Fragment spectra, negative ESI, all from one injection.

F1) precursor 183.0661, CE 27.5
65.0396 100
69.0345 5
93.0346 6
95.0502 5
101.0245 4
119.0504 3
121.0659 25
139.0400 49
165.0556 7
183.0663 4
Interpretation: Composition C9H11O4-; not identified further.
Fragment ions: 65.0396 = C5H5- (C4H6O4 lost); 69.0345 = C4H5O- (C5H6O3 lost); 93.0346 = C6H5O- (C3H6O3 lost); 95.0502 = C6H7O- (C3H4O3 lost); 101.0245 = C4H5O3- (C5H6O lost); 121.0659 = C8H9O- (CH2O3 lost); 139.0400 = C7H7O3- (C2H4O lost); 165.0556 = C9H9O3- (H2O lost); 183.0663 = precursor

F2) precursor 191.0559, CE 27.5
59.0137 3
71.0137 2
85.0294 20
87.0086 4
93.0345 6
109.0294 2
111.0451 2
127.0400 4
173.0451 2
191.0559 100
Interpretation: Quinic acid, C7H12O6, [M-H]-, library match (level 2). SMILES OC1CC(O)(C(=O)O)CC(O)C1O. Class: Organooxygen compounds.
Fragment ions: 59.0137 = C2H3O2- acetate or sugar cross-ring ion; 71.0137 = C3H3O2- (C4H8O4 lost); 85.0294 = C4H5O2- (C3H6O4 lost); 87.0086 = C3H3O3- (C4H8O3 lost); 93.0345 = C6H5O- (CH6O5 lost); 109.0294 = C6H5O2- (CH6O4 lost); 111.0451 = C6H7O2- (CH4O4 lost); 127.0400 = C6H7O3- (CH2O2 + H2O lost); 173.0451 = C7H9O5- (H2O lost); 191.0559 = precursor

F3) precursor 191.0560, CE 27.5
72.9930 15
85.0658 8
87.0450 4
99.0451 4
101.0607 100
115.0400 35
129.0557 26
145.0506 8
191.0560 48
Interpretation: Composition C7H11O6-; not identified further.
Fragment ions: 72.9930 = C2HO3- (C5H10O3 lost); 85.0658 = C5H9O- (C2H2O5 lost); 87.0450 = C4H7O2- (C3H4O4 lost); 99.0451 = C5H7O2- (C2H4O4 lost); 101.0607 = C5H9O2- (C2H2O4 lost); 115.0400 = C5H7O3- (C2H4O3 lost); 129.0557 = C6H9O3- (CH2O3 lost); 145.0506 = C6H9O4- (CH2O2 lost); 191.0560 = precursor

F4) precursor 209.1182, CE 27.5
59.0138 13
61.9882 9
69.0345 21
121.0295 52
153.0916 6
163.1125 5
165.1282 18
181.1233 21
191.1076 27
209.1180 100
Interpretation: Composition C12H17O3-; not identified further.
Fragment ions: 59.0138 = C2H3O2- (C10H14O lost); 69.0345 = C4H5O- (C8H12O2 lost); 121.0295 = C7H5O2- (C5H12O lost); 153.0916 = C9H13O2- (C3H4O lost); 163.1125 = C11H15O- (CH2O2 lost); 165.1282 = C11H17O- (CO2 lost); 181.1233 = C11H17O2- (CO lost); 191.1076 = C12H15O2- (H2O lost); 209.1180 = precursor

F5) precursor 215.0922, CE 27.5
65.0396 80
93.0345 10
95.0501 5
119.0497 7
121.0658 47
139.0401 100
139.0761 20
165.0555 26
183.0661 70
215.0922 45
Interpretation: Composition C10H15O5-; not identified further.
Fragment ions: 65.0396 = C5H5- (C5H10O5 lost); 93.0345 = C6H5O- (C4H10O4 lost); 95.0501 = C6H7O- (C4H8O4 lost); 119.0497 = C8H7O- (C2H8O4 lost); 121.0658 = C8H9O- (C2H6O4 lost); 139.0401 = C7H7O3- (C3H8O2 lost); 139.0761 = C8H11O2- (C2H4O3 lost); 165.0555 = C9H9O3- (CH6O2 lost); 183.0661 = C9H11O4- (CH4O lost); 215.0922 = precursor

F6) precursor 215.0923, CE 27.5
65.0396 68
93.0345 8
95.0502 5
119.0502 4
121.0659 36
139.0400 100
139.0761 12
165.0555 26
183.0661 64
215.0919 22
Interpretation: Composition C10H15O5-; not identified further.
Fragment ions: 65.0396 = C5H5- (C5H10O5 lost); 93.0345 = C6H5O- (C4H10O4 lost); 95.0502 = C6H7O- (C4H8O4 lost); 119.0502 = C8H7O- (C2H8O4 lost); 121.0659 = C8H9O- (C2H6O4 lost); 139.0400 = C7H7O3- (C3H8O2 lost); 139.0761 = C8H11O2- (C2H4O3 lost); 165.0555 = C9H9O3- (CH6O2 lost); 183.0661 = C9H11O4- (CH4O lost); 215.0919 = precursor

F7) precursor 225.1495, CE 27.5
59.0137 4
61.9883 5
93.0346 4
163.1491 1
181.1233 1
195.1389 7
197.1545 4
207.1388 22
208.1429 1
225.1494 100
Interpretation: Composition C13H21O3-; not identified further.
Fragment ions: 59.0137 = C2H3O2- (C11H18O lost); 93.0346 = C6H5O- (C7H16O2 lost); 163.1491 = C12H19- (CH2O3 lost); 181.1233 = C11H17O2- (C2H4O lost); 195.1389 = C12H19O2- (CH2O lost); 197.1545 = C12H21O2- (CO lost); 207.1388 = C13H19O2- (H2O lost); 225.1494 = precursor

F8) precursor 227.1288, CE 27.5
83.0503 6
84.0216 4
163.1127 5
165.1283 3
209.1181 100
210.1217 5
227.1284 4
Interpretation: Composition C12H19O4-; not identified further.
Fragment ions: 83.0503 = C5H7O- (C7H12O3 lost); 163.1127 = C11H15O- (CH2O2 + H2O lost); 209.1181 = C12H17O3- (H2O lost); 227.1284 = precursor

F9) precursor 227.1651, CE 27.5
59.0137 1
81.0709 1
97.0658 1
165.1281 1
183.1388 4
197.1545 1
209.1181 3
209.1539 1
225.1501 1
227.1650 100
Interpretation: Composition C13H23O3-; not identified further.
Fragment ions: 59.0137 = C2H3O2- (C11H20O lost); 81.0709 = C6H9- (C7H14O3 lost); 97.0658 = C6H9O- (C7H14O2 lost); 165.1281 = C11H17O- (C2H6O2 lost); 183.1388 = C11H19O2- (C2H4O lost); 197.1545 = C12H21O2- (CH2O lost); 227.1650 = precursor

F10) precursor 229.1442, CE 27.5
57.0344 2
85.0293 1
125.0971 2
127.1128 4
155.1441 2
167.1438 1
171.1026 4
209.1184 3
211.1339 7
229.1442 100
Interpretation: Composition C12H21O4-; not identified further.
Fragment ions: 57.0344 = C3H5O- (C9H16O3 lost); 85.0293 = C4H5O2- (C8H16O2 lost); 125.0971 = C8H13O- (C4H8O3 lost); 127.1128 = C8H15O- (C4H6O3 lost); 155.1441 = C10H19O- (C2H2O3 lost); 167.1438 = C11H19O- (CH2O3 lost); 171.1026 = C9H15O3- (C3H6O lost); 211.1339 = C12H19O3- (H2O lost); 229.1442 = precursor

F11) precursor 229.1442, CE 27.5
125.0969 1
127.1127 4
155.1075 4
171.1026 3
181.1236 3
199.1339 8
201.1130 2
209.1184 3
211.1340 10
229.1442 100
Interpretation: Composition C12H21O4-; not identified further. Likely class: Hydroxy acids and derivatives.
Fragment ions: 125.0969 = C8H13O- (C4H8O3 lost); 127.1127 = C8H15O- (C4H6O3 lost); 155.1075 = C9H15O2- (C3H6O2 lost); 171.1026 = C9H15O3- (C3H6O lost); 181.1236 = C11H17O2- (CH4O2 lost); 199.1339 = C11H19O3- (CH2O lost); 201.1130 = C10H17O4- (C2H4 lost); 211.1340 = C12H19O3- (H2O lost); 229.1442 = precursor

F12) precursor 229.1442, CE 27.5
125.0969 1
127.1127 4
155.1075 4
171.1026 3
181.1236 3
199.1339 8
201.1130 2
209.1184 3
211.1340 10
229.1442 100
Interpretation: Composition C12H21O4-; not identified further. Likely class: Hydroxy acids and derivatives.
Fragment ions: 125.0969 = C8H13O- (C4H8O3 lost); 127.1127 = C8H15O- (C4H6O3 lost); 155.1075 = C9H15O2- (C3H6O2 lost); 171.1026 = C9H15O3- (C3H6O lost); 181.1236 = C11H17O2- (CH4O2 lost); 199.1339 = C11H19O3- (CH2O lost); 201.1130 = C10H17O4- (C2H4 lost); 211.1340 = C12H19O3- (H2O lost); 229.1442 = precursor

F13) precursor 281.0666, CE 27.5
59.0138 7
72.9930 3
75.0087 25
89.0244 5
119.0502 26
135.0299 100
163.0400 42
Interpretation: Likely formula C13H14O7 ([M-H]-, ion C13H13O7-). Likely class: Cinnamic acids and derivatives.
Ranked candidates for C13H14O7 [M-H]-: O=C(C=Cc1ccc(O)cc1)OC(C(=O)O)C(O)CO (in silico) 0.06; O=C(C=Cc1ccc(O)cc1)OC(CO)C(O)C(=O)O (in silico) 0.05; O=C(C=Cc1ccc(O)cc1)OCC(O)C(O)C(=O)O (in silico) 0.04; none of these 0.85
Fragment ions: 59.0138 = C2H3O2-; 75.0087 = C2H3O3-; 89.0244 = C3H5O3- (C10H8O4 lost); 119.0502 = C8H7O- (C5H6O6 lost); 135.0299 = C4H7O5- (C9H6O2 lost); 163.0400 = C9H7O3- (C4H6O4 lost)

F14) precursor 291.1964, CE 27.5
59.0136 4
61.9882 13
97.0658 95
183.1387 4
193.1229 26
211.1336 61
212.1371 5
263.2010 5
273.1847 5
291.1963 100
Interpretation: Composition C18H27O3-; not identified further.
Fragment ions: 59.0136 = C2H3O2-; 97.0658 = C6H9O- (C12H18O2 lost); 193.1229 = C12H17O2- (C6H10O lost); 211.1336 = C12H19O3- (C6H8 lost); 291.1963 = precursor

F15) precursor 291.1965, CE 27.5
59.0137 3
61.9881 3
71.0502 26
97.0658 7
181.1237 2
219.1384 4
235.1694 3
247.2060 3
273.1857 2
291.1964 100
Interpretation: Composition C18H27O3-; not identified further. Likely class: Fatty Acyls.
Fragment ions: 59.0137 = C2H3O2-; 71.0502 = C4H7O-; 97.0658 = C6H9O- (C12H18O2 lost); 181.1237 = C11H17O2- (C7H10O lost); 273.1857 = C18H25O2- (H2O lost); 291.1964 = precursor

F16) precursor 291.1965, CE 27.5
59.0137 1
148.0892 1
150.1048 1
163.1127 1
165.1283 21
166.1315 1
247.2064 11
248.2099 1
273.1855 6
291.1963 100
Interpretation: Likely formula C18H28O3 ([M-H]-, ion C18H27O3-). Likely class: Fatty Acyls.
Ranked candidates for C18H28O3 [M-H]-: 8-[3-oxo-2-[(E)-pent-2-enyl]cyclopenten-1-yl]octanoic acid, CCC=CCC1=C(CCCCCCCC(=O)O)CCC1=O 0.28; 10-OPDA, CCC=CCC1C=CC(=O)C1CCCCCCCC(=O)O 0.12; CCCCC=CC1CCC(=O)C1CC=CCCCC(=O)O 0.04; none of these 0.56
Fragment ions: 59.0137 = C2H3O2-; 163.1127 = C11H15O- (C7H12O2 lost); 165.1283 = C11H17O- (C7H10O2 lost); 247.2064 = C17H27O- (CO2 lost); 291.1963 = precursor

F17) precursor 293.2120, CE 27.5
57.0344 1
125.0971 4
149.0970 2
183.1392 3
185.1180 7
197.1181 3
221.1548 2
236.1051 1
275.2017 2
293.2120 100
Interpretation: Composition C18H29O3-; not identified further. Likely class: Fatty Acyls.
Fragment ions: 57.0344 = C3H5O-; 125.0971 = C8H13O- (C10H16O2 lost); 149.0970 = C10H13O- (C8H16O2 lost); 183.1392 = C11H19O2- (C7H10O lost); 185.1180 = C10H17O3- (C8H12 lost); 197.1181 = C11H17O3- (C7H12 lost); 221.1548 = C14H21O2- (C4H8O lost); 275.2017 = C18H27O2- (H2O lost); 293.2120 = precursor

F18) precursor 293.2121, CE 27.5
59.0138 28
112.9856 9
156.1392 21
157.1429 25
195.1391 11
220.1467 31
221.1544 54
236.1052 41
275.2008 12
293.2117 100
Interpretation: Composition C18H29O3-; not identified further.
Fragment ions: 59.0138 = C2H3O2-; 195.1391 = C12H19O2- (C6H10O lost); 220.1467 = C14H20O2-•; 221.1544 = C14H21O2- (C4H8O lost); 293.2117 = precursor

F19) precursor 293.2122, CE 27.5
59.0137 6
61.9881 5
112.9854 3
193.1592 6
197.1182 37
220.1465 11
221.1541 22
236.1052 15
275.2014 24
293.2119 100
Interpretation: Composition C18H29O3-; not identified further. Likely class: Fatty Acyls.
Fragment ions: 59.0137 = C2H3O2-; 197.1182 = C11H17O3- (C7H12 lost); 220.1465 = C14H20O2-•; 275.2014 = C18H27O2- (H2O lost); 293.2119 = precursor

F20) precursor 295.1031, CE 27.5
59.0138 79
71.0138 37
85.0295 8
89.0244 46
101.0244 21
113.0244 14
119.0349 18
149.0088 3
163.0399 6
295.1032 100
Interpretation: Likely formula C11H20O9 ([M-H]-, ion C11H19O9-).
Fragment ions: 59.0138 = C2H3O2-; 71.0138 = C3H3O2-; 85.0295 = C4H5O2-; 89.0244 = C3H5O3-; 101.0244 = C4H5O3- (C7H14O6 lost); 113.0244 = C5H5O3- (C6H14O6 lost); 119.0349 = C4H7O4- (C7H12O5 lost); 149.0088 = C4H5O6- (C7H14O3 lost); 163.0399 = C9H7O3- (C2H12O6 lost); 295.1032 = precursor

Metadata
Organism listed for the study: Forsythia viridissima
Acquired on: Q Exactive
Project: Reference metabolome of Forsythia viridissima, several tissues, redundant spectra removed
